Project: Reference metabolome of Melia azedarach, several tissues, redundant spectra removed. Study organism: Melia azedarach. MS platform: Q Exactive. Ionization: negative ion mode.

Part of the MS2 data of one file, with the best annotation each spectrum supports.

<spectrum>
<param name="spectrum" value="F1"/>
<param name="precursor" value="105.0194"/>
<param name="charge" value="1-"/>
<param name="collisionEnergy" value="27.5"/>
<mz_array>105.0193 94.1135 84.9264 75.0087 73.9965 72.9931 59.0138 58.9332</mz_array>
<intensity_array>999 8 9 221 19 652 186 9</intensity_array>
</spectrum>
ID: Ion formula C3H5O4-; adduct and structure open.
Peak assignments: 105.0193 = C3H5O4- (precursor); 75.0087 = C2H3O3-; 72.9931 = C2HO3-; 59.0138 = C2H3O2-

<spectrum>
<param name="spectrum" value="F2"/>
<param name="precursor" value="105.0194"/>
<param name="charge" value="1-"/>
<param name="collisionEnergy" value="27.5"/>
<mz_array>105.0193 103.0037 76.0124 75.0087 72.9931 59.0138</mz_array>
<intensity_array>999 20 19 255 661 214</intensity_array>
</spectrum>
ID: Ion formula C3H5O4-; adduct and structure open.
Peak assignments: 105.0193 = C3H5O4- (precursor); 75.0087 = C2H3O3-; 72.9931 = C2HO3-; 59.0138 = C2H3O2-

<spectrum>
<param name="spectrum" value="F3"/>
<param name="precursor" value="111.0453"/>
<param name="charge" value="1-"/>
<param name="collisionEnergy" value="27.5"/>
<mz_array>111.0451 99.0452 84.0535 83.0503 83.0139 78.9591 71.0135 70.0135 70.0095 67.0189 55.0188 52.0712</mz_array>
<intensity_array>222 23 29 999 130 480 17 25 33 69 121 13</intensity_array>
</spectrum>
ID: Ion C6H7O2-, likely [M-H]- of C6H8O2; structure open.
Peak assignments: 111.0451 = C6H7O2- (precursor); 83.0503 = C5H7O-; 83.0139 = C4H3O2-; 67.0189 = C4H3O-; 55.0188 = C3H3O-
Ranked candidates for C6H8O2 [M-H]-: hexa-1,3,5-triene-3,4-diol, C=CC(O)=C(O)C=C, p=12%; 4-oxohex-2-enal, CCC(=O)C=CC=O, p=7%; 2-Hydroxy-3-methyl-2-cyclopenten-1-one, CC1=C(O)C(=O)CC1, p=4%; 3-hydroxy-2,4-dimethylcyclobut-2-en-1-one, CC1=C(O)C(C)C1=O, p=3%; CC1=C(O)C(=O)C1C (in silico), p=3%; something else, p=71%

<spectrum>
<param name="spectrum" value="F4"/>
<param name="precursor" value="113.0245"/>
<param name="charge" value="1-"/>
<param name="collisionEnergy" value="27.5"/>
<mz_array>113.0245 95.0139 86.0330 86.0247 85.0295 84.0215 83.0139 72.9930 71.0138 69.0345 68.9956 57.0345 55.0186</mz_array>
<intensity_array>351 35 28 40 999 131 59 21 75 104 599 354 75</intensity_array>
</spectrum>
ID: Ion C5H5O3-, likely [M-H]- of C5H6O3; structure open.
Peak assignments: 113.0245 = C5H5O3- (precursor); 85.0295 = C4H5O2-; 83.0139 = C4H3O2-; 71.0138 = C3H3O2-; 69.0345 = C4H5O-; 57.0345 = C3H5O-; 55.0186 = C3H3O-
Ranked candidates for C5H6O3 [M-H]-: CC1=C(O)C(=O)CO1, p=37%; 2-hydroxypent-2-enedial, O=CCC=C(O)C=O, p=12%; 2-hydroxy-5-methylfuran-3-one, CC1=CC(=O)C(O)O1, p=4%; something else, p=47%

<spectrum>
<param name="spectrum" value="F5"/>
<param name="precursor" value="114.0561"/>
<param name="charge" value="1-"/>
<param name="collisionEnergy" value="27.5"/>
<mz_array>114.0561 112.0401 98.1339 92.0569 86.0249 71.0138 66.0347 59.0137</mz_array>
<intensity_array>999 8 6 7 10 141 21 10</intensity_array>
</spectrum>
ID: Ion C5H8NO2-, likely [M-H]- of C5H9NO2; structure open.
Peak assignments: 114.0561 = C5H8NO2- (precursor); 86.0249 = C3H4NO2-; 71.0138 = C3H3O2-; 66.0347 = C4H4N-; 59.0137 = C2H3O2-
Ranked candidates for C5H9NO2 [M-H]-: 3-aminocyclobutane-1-carboxylic acid, NC1CC(C(=O)O)C1, p=14%; 4-methylazetidine-2-carboxylic acid, CC1CC(C(=O)O)N1, p=5%; 1-methylazetidine-2-carboxylic acid, CN1CCC1C(=O)O, p=4%; 2-aminocyclobutane-1-carboxylic acid, NC1CCC1C(=O)O, p=4%; something else, p=73%

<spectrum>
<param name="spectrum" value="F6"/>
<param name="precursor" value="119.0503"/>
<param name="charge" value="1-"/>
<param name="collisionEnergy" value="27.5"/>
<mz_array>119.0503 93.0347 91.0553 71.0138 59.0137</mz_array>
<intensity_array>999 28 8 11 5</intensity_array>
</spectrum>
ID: Ion C8H7O-, likely [M-H]- of C8H8O; structure open.
Peak assignments: 119.0503 = C8H7O- (precursor); 93.0347 = C6H5O-; 91.0553 = C7H7-
Ranked candidates for C8H8O [M-H]-: 2-Ethenylphenol, C=Cc1ccccc1O, p=28%; 4-Vinylphenol, [H]C=Cc1ccc(O)cc1, p=11%; something else, p=61%

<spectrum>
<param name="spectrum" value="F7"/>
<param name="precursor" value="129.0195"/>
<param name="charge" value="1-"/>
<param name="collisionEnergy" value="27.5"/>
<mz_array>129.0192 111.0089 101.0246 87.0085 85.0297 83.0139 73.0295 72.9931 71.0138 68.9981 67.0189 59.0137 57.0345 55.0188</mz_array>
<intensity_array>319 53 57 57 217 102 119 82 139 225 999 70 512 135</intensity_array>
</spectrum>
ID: Ion formula C5H5O4-; adduct and structure open.
Peak assignments: 129.0192 = C5H5O4- (precursor); 111.0089 = C5H3O3-; 101.0246 = C4H5O3-; 87.0085 = C3H3O3-; 85.0297 = C4H5O2-; 83.0139 = C4H3O2-; 73.0295 = C3H5O2-; 72.9931 = C2HO3-; 71.0138 = C3H3O2-; 68.9981 = C3HO2-; 67.0189 = C4H3O-; 59.0137 = C2H3O2-; 57.0345 = C3H5O-; 55.0188 = C3H3O-

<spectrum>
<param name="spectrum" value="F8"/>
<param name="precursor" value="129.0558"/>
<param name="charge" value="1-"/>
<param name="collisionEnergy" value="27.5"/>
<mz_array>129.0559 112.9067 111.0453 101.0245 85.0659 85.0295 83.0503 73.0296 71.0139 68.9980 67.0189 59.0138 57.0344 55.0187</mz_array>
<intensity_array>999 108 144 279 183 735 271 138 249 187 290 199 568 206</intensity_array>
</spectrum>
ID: Ion formula C6H9O3-; adduct and structure open.
Peak assignments: 129.0559 = C6H9O3- (precursor); 111.0453 = C6H7O2-; 101.0245 = C4H5O3-; 85.0659 = C5H9O-; 85.0295 = C4H5O2-; 83.0503 = C5H7O-; 73.0296 = C3H5O2-; 71.0139 = C3H3O2-; 68.9980 = C3HO2-; 67.0189 = C4H3O-; 59.0138 = C2H3O2-; 57.0344 = C3H5O-; 55.0187 = C3H3O-

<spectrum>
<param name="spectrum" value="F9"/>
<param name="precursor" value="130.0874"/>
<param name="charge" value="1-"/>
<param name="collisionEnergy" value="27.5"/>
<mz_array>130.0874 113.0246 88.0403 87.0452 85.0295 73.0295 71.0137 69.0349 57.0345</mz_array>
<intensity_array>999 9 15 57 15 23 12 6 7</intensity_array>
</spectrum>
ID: Ion C6H12NO2-, likely [M-H]- of C6H13NO2; structure open.
Peak assignments: 130.0874 = C6H12NO2- (precursor); 88.0403 = C3H6NO2-; 87.0452 = C4H7O2-; 85.0295 = C4H5O2-; 73.0295 = C3H5O2-; 71.0137 = C3H3O2-; 69.0349 = C4H5O-; 57.0345 = C3H5O-
Ranked candidates for C6H13NO2 [M-H]-: 2-(propan-2-ylamino)propanoic acid, CC(C)NC(C)C(=O)O, p=28%; 2-(propylamino)propanoic acid, CCCNC(C)C(=O)O, p=7%; something else, p=65%

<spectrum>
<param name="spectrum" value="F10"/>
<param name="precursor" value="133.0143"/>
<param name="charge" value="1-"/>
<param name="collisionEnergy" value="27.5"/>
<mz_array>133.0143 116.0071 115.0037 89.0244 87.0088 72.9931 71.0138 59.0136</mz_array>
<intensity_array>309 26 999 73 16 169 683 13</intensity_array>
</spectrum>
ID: Ion formula C4H5O5-; adduct and structure open.
Peak assignments: 133.0143 = C4H5O5- (precursor); 115.0037 = C4H3O4-; 89.0244 = C3H5O3-; 72.9931 = C2HO3-; 71.0138 = C3H3O2-

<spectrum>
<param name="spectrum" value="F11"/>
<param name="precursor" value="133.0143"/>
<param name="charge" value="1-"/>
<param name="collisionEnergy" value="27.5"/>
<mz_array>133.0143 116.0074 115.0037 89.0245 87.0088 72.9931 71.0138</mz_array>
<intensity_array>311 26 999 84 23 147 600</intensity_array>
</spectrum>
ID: [M-H]-, C4H6O5, O=C(O)CC(O)C(=O)O, Malic acid [level 2] Stereochemistry is not determined.
Peak assignments: 133.0143 = C4H5O5- (precursor); 115.0037 = C4H3O4-; 89.0245 = C3H5O3-; 87.0088 = C3H3O3-; 72.9931 = C2HO3-; 71.0138 = C3H3O2-

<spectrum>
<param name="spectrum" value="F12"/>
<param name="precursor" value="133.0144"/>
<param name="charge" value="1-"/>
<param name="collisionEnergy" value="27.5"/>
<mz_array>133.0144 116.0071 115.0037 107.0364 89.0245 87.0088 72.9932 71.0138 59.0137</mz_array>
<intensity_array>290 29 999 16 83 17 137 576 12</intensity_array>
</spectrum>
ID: Malic acid, C4H6O5, [M-H]-, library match (level 2). SMILES O=C(O)CC(O)C(=O)O.
Peak assignments: 133.0144 = C4H5O5- (precursor); 115.0037 = C4H3O4-; 89.0245 = C3H5O3-; 87.0088 = C3H3O3-; 72.9932 = C2HO3-; 71.0138 = C3H3O2-

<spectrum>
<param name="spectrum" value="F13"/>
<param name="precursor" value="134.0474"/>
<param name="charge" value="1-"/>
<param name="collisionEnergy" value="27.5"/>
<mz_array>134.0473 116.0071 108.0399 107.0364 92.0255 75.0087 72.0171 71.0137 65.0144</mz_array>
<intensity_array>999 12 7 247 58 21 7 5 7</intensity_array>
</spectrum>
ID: Ion formula C5H4N5-; adduct and structure open.
Peak assignments: 134.0473 = C5H4N5- (precursor); 107.0364 = C4H3N4-; 92.0255 = C4H2N3-

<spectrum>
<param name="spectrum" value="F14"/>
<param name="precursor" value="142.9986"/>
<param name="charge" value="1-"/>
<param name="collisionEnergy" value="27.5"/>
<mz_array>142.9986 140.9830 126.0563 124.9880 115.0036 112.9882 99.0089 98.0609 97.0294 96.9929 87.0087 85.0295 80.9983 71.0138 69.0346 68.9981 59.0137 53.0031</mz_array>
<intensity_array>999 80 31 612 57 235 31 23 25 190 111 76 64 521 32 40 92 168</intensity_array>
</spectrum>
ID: Ion formula C5H3O5-; adduct and structure open.
Peak assignments: 142.9986 = C5H3O5- (precursor); 115.0036 = C4H3O4-; 112.9882 = C4HO4-; 99.0089 = C4H3O3-; 96.9929 = C4HO3-; 87.0087 = C3H3O3-; 80.9983 = C4HO2-; 71.0138 = C3H3O2-; 68.9981 = C3HO2-; 59.0137 = C2H3O2-; 53.0031 = C3HO-

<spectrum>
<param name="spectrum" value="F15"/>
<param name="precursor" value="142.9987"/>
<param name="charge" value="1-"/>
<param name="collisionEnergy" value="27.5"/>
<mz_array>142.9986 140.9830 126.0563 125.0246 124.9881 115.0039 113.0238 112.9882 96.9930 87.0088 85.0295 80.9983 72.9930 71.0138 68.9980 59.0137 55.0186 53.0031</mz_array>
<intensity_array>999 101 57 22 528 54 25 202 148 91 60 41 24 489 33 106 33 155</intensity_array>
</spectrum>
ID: Ion formula C5H3O5-; adduct and structure open.
Peak assignments: 142.9986 = C5H3O5- (precursor); 115.0039 = C4H3O4-; 112.9882 = C4HO4-; 96.9930 = C4HO3-; 87.0088 = C3H3O3-; 80.9983 = C4HO2-; 72.9930 = C2HO3-; 71.0138 = C3H3O2-; 68.9980 = C3HO2-; 59.0137 = C2H3O2-; 55.0186 = C3H3O-; 53.0031 = C3HO-

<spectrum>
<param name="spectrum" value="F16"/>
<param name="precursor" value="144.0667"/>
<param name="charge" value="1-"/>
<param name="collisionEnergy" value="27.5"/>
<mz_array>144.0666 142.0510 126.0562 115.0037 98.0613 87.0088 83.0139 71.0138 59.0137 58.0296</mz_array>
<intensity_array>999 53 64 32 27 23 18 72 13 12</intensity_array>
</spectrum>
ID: Level 4: C6H10NO3-.
Peak assignments: 144.0666 = C6H10NO3- (precursor); 126.0562 = C6H8NO2-; 98.0613 = C5H8NO-; 87.0088 = C3H3O3-; 83.0139 = C4H3O2-; 71.0138 = C3H3O2-; 59.0137 = C2H3O2-; 58.0296 = C2H4NO-

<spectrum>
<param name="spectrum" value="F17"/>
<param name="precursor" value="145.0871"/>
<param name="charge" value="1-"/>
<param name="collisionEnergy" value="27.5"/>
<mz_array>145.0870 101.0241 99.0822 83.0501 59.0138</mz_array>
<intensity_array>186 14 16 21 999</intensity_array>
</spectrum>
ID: Ion C7H13O3-, likely [M-H]- of C7H14O3; structure open.
Peak assignments: 145.0870 = C7H13O3- (precursor); 59.0138 = C2H3O2-
Ranked candidates for C7H14O3 [M-H]-: 3-hydroxyheptanoic acid, CCCCC(O)CC(=O)O, p=40%; 3-hydroxy-5-methylhexanoic acid, CC(C)CC(O)CC(=O)O, p=17%; 3-hydroxy-4-methylhexanoic acid, CCC(C)C(O)CC(=O)O, p=4%; something else, p=39%

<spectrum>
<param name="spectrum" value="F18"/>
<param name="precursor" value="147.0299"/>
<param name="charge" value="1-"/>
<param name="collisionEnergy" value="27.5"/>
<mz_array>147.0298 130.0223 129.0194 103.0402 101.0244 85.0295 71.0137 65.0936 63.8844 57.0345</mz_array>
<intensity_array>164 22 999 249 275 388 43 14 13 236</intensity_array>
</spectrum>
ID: C5H8O5, seen as [M-H]-. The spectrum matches 2-Hydroxyglutaric acid, O=C(O)CCC(O)C(=O)O (MSI level 2). Ambiguous: 3-Hydroxyglutaric acid (O=C(O)CC(O)CC(=O)O) fits too.
Peak assignments: 147.0298 = C5H7O5- (precursor); 129.0194 = C5H5O4-; 103.0402 = C4H7O3-; 101.0244 = C4H5O3-; 85.0295 = C4H5O2-; 57.0345 = C3H5O-

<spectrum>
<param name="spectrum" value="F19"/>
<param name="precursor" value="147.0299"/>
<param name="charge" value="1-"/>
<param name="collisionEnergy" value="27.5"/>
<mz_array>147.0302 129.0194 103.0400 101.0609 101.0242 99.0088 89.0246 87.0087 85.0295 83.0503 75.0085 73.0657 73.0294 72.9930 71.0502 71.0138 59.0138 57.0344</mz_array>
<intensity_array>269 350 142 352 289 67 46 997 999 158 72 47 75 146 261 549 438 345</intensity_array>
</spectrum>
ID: Ion formula C5H7O5-; adduct and structure open.
Peak assignments: 147.0302 = C5H7O5- (precursor); 129.0194 = C5H5O4-; 103.0400 = C4H7O3-; 101.0242 = C4H5O3-; 99.0088 = C4H3O3-; 89.0246 = C3H5O3-; 87.0087 = C3H3O3-; 85.0295 = C4H5O2-; 75.0085 = C2H3O3-; 73.0294 = C3H5O2-; 72.9930 = C2HO3-; 71.0138 = C3H3O2-; 59.0138 = C2H3O2-; 57.0344 = C3H5O-

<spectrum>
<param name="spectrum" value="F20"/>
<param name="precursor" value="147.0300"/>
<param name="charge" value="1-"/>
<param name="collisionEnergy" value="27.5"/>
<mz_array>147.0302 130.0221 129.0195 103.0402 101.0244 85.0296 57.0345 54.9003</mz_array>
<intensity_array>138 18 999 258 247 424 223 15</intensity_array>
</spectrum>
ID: Putatively 2-Hydroxyglutaric acid (C5H8O5, [M-H]-): O=C(O)CCC(O)C(=O)O Alternative with the same formula: 3-Hydroxyglutaric acid (O=C(O)CC(O)CC(=O)O).
Peak assignments: 147.0302 = C5H7O5- (precursor); 129.0195 = C5H5O4-; 103.0402 = C4H7O3-; 101.0244 = C4H5O3-; 85.0296 = C4H5O2-; 57.0345 = C3H5O-
